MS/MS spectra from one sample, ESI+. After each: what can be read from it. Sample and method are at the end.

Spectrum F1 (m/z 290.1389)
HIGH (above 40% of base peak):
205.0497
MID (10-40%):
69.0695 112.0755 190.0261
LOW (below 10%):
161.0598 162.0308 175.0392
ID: Fragment formulas: 205.0497 C11H9O4+, 175.0392 C10H7O3+, 161.0598 C10H9O2+, 112.0755 C6H10NO+, 69.0695 C5H9+. Ion formula C16H20NO4+; adduct and structure open. Elutes at 316 s.

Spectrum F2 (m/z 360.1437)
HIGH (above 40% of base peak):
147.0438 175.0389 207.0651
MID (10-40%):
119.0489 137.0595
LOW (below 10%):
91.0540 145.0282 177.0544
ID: Fragment formulas: 207.0651 C11H11O4+, 175.0389 C10H7O3+, 147.0438 C9H7O2+. Ion formula C19H22NO6+; adduct and structure open. Elutes at 332 s.

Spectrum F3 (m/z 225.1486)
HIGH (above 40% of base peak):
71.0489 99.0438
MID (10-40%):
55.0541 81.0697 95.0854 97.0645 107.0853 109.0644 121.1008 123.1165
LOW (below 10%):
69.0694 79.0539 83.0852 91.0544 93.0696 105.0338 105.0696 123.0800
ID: Ion formula C13H21O3+; adduct and structure open. This ion alone may not settle the call. Elutes at 335 s.

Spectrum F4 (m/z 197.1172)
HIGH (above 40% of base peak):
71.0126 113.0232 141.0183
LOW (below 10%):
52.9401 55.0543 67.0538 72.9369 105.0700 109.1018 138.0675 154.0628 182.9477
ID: Main product ions: 113.0232 C5H5O3+, 71.0126 C3H3O2+, 67.0538 C5H7+. Ion formula C11H17O3+; adduct and structure open. Elutes at 338 s.
Ranked candidates for C11H16O3 [M+H]+: Hexyl 2-furoate, CCCCCCOC(=O)c1ccco1 (0.25) | none of these (0.75)

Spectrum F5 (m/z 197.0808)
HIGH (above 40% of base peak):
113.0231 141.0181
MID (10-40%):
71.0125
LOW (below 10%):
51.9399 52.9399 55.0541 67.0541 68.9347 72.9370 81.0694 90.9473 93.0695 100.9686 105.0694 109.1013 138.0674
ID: Fragments: 141.0181 C6H5O4+, 113.0231 C5H5O3+, 109.1013 C8H13+, 105.0694 C8H9+, 71.0125 C3H3O2+, 67.0541 C5H7+. Likely formula C10H12O4 ([M+H]+, ion C10H13O4+). Elutes at 339 s.

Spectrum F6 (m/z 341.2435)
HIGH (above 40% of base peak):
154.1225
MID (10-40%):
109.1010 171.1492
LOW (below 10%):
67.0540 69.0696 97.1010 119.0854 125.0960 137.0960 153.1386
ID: Fragment formulas: 171.1492 C9H19N2O+, 154.1225 C9H16NO+, 109.1010 C8H13+. Likely formula C18H32N2O4 ([M+H]+, ion C18H33N2O4+). Elutes at 339 s.

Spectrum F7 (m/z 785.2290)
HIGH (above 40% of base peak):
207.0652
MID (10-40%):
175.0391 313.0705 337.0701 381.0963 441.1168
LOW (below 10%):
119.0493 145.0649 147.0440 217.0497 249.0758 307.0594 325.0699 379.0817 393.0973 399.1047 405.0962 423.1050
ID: Peaks explained: 441.1168 C23H21O9+, 381.0963 C21H17O7+, 337.0701 C19H13O6+, 313.0705 C17H13O6+, 207.0652 C11H11O4+, 175.0391 C10H7O3+. Likely formula C38H40O18 ([M+H]+, ion C38H41O18+). Class: Flavonoids. Elutes at 341 s.

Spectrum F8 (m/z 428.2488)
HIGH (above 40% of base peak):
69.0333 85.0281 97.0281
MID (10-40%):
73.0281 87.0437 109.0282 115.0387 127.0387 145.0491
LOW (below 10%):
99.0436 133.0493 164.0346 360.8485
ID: Fragment formulas: 97.0281 C5H5O2+, 85.0281 C4H5O2+, 69.0333 C4H5O+. Likely formula C18H34O10 ([M+NH4]+, ion C18H38NO10+). Class: Fatty Acyls. Elutes at 342 s.

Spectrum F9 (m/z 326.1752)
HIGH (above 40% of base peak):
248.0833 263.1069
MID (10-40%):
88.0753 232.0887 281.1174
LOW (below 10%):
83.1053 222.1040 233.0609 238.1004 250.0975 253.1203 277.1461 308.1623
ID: Assigned ions: 281.1174 C18H17O3+, 263.1069 C18H15O2+, 88.0753 C4H10NO+. Ion formula C20H24NO3+; adduct and structure open. Elutes at 343 s.

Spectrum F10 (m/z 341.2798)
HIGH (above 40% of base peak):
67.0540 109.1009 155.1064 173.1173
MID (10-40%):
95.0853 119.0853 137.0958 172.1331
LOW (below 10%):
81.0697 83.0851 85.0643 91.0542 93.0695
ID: Fragment formulas: 155.1064 C9H15O2+, 109.1009 C8H13+. Best ion formula, uncertain: C19H37N2O3+. Elutes at 343 s.

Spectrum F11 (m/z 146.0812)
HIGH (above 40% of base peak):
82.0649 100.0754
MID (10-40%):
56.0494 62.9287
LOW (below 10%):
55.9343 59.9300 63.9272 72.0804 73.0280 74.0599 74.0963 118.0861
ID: Main product ions: 100.0754 C5H10NO+, 82.0649 C5H8N+, 56.0494 C3H6N+. Likely formula C6H11NO3 ([M+H]+, ion C6H12NO3+). Class: Carboxylic acids and derivatives. Elutes at 344 s.
Ranked candidates for C6H11NO3 [M+H]+: CN1CC(O)CC1C(=O)O (0.37) | O=C(O)C1CCC(O)CN1 (0.07) | (4-hydroxy-1-methylpyrrolidin-2-yl) formate, CN1CC(O)CC1OC=O (0.04) | none of these (0.52)

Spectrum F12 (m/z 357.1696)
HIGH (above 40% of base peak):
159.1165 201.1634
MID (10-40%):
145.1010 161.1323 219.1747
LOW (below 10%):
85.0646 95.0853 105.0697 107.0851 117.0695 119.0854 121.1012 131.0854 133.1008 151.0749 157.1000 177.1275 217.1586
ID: Peaks explained: 201.1634 C15H21+, 161.1323 C12H17+, 159.1165 C12H15+, 145.1010 C11H13+, 105.0697 C8H9+, 85.0646 C5H9O+. Best ion formula, uncertain: C21H25O5+. Elutes at 358 s.

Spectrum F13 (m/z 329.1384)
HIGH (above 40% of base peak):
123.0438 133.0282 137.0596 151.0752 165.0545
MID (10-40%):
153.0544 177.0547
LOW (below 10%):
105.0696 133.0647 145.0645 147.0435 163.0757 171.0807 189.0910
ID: Peaks explained: 151.0752 C9H11O2+, 123.0438 C7H7O2+. Ion formula C19H21O5+; adduct and structure open. Elutes at 358 s.

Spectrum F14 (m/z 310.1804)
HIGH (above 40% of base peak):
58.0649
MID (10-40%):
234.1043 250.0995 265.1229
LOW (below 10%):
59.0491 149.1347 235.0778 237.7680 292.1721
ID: Ion formula C20H24NO2+; adduct and structure open. Elutes at 363 s.

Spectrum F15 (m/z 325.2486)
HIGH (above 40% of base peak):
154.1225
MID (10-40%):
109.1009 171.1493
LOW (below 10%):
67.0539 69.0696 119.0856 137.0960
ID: Fragment formulas: 154.1225 C9H16NO+, 109.1009 C8H13+. Likely formula C18H32N2O3 ([M+H]+, ion C18H33N2O3+). Elutes at 364 s.

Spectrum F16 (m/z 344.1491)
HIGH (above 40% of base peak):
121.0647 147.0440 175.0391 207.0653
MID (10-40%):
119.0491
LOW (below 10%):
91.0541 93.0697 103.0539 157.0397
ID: Fragment formulas: 207.0653 C11H11O4+, 175.0391 C10H7O3+. Putatively N-trans-Sinapoyltyramine (C19H21NO5, [M+H]+): COc1cc(C=CC(=O)NCCc2ccc(O)cc2)cc(OC)c1O. Elutes at 366 s.

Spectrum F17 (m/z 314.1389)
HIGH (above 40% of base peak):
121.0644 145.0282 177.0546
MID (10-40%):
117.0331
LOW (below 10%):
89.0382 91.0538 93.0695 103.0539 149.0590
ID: Diagnostic: 177.0546 feruloyl acylium. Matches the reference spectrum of feruloyltyramine. Formula C18H19NO4, ion [M+H]+, structure COc1cc(C=CC(=O)NCCc2ccc(O)cc2)ccc1O. Elutes at 366 s.

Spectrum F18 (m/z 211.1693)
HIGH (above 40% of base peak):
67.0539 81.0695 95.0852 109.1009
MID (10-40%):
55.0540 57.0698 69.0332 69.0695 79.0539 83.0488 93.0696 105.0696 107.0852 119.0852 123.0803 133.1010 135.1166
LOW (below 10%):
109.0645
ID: Fragments: 109.1009 C8H13+, 95.0852 C7H11+, 81.0695 C6H9+, 67.0539 C5H7+. Ion formula C13H23O2+; adduct and structure open. Elutes at 367 s.

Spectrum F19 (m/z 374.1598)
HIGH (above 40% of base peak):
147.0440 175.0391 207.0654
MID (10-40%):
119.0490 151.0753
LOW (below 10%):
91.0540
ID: Peaks explained: 207.0654 C11H11O4+, 175.0391 C10H7O3+, 147.0440 C9H7O2+. Ion formula C20H24NO6+; adduct and structure open. Class: Cinnamic acids and derivatives. Elutes at 376 s.

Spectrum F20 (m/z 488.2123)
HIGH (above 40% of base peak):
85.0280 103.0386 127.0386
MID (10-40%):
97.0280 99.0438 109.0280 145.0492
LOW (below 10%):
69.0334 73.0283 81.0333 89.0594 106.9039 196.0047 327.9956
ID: Assigned ions: 127.0386 C6H7O3+, 103.0386 C4H7O3+, 85.0280 C4H5O2+. Likely formula C22H30O11 ([M+NH4]+, ion C22H34NO11+). Elutes at 384 s.
Ranked candidates for C22H30O11 [M+NH4]+: C=CCc1ccc(OC2OC(COC(=O)CC(C)(O)CC(=O)O)C(O)C(O)C2O)c(OC)c1 (in silico) (0.15) | none of these (0.85)

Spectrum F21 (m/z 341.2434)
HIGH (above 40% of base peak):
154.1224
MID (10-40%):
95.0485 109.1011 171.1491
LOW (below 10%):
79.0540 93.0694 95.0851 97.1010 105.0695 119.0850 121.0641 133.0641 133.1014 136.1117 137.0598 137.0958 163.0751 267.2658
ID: Fragment formulas: 171.1491 C9H19N2O+, 154.1224 C9H16NO+, 109.1011 C8H13+, 95.0485 C6H7O+. Likely formula C18H32N2O4 ([M+H]+, ion C18H33N2O4+). Elutes at 387 s.

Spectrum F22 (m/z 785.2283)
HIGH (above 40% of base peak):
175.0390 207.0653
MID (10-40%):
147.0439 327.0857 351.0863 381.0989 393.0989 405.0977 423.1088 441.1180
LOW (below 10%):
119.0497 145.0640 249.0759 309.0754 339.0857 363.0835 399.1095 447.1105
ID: Likely formula C38H40O18 ([M+H]+, ion C38H41O18+). Class: Flavonoids. Elutes at 387 s.

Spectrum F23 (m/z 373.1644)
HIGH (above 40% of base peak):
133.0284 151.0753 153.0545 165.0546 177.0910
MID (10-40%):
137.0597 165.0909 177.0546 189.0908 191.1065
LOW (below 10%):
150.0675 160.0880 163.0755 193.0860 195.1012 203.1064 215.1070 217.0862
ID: Ion formula C21H25O6+; adduct and structure open. Elutes at 395 s.

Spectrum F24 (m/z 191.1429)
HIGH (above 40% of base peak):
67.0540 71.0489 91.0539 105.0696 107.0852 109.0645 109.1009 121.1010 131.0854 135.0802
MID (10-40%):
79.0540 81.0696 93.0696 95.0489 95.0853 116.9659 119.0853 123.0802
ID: Fragments: 109.1009 C8H13+, 107.0852 C8H11+, 105.0696 C8H9+, 67.0540 C5H7+. Ion formula C13H19O+; adduct and structure open. Elutes at 400 s.
Ranked candidates for C13H18O [M+H]+: 4-(2,6,6-trimethylcyclohex-2-en-1-ylidene)but-3-en-2-one, CC(=O)C=C=C1C(C)=CCCC1(C)C (0.23) | 4-(6,6-dimethyl-2-bicyclo[3.1.1]hept-2-enyl)but-3-en-2-one, CC(=O)C=CC1=CCC2CC1C2(C)C (0.15) | none of these (0.62)

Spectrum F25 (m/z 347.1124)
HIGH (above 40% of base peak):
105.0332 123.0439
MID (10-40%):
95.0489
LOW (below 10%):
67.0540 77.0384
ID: Assigned ions: 123.0439 C7H7O2+, 105.0332 C7H5O+. Ion formula C18H19O7+; adduct and structure open. Elutes at 402 s.
Ranked candidates: CC(=O)OC1C=CC2OC2(COC(=O)c2ccccc2)C1OC(C)=O as [M+H]+ (0.13) | CC(=O)OC1C=CC(O)C(O)(COC(=O)c2ccccc2)C1OC(C)=O as [M+H-H2O]+ (0.03) | none of these (0.84)

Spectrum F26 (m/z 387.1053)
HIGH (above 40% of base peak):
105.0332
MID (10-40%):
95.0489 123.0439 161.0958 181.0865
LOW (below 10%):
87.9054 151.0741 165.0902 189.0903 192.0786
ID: Assigned ions: 181.0865 C10H13O3+, 123.0439 C7H7O2+, 105.0332 C7H5O+. Likely formula C18H20O8 ([M+Na]+, ion C18H20NaO8+). Elutes at 402 s.
Ranked candidates for C18H20O8 [M+Na]+: CC(=O)OC1C=CC(O)C(O)(COC(=O)c2ccccc2)C1OC(C)=O (0.16) | CC(=O)OC1C=CC(OC(C)=O)C(O)(COC(=O)c2ccccc2)C1O (0.05) | none of these (0.79)

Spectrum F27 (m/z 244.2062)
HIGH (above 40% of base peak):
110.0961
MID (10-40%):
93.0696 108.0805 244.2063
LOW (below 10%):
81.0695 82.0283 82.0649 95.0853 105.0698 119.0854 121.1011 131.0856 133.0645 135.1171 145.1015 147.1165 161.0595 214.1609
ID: Fragment formulas: 110.0961 C7H12N+, 108.0805 C7H10N+, 93.0696 C7H9+. Ion formula C17H26N+; adduct and structure open. Elutes at 410 s.

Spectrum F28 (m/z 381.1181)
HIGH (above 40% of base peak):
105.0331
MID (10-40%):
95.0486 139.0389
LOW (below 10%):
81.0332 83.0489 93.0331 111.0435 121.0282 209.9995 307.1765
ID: Peaks explained: 139.0389 C7H7O3+, 111.0435 C6H7O2+, 105.0331 C7H5O+, 95.0486 C6H7O+. Best ion formula, uncertain: C18H21O9+. Elutes at 411 s.

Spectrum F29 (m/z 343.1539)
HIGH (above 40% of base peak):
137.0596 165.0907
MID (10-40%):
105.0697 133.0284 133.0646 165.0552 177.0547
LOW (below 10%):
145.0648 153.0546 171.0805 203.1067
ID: Assigned ions: 165.0907 C10H13O2+, 137.0596 C8H9O2+. Ion formula C20H23O5+; adduct and structure open. Elutes at 414 s.

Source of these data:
Organism or sample type: Piper
Mass spectrometer: Orbitrap ID-X
Preparation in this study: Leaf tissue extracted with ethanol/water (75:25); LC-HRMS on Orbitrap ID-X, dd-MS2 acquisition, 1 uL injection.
This injection: material: leaf; method: LC-HRMS Orbitrap ID-X, dd-MS2, 1 uL injection; extract: ethanol/water 75:25
Title: Piper Plants LC-HRMS Screening
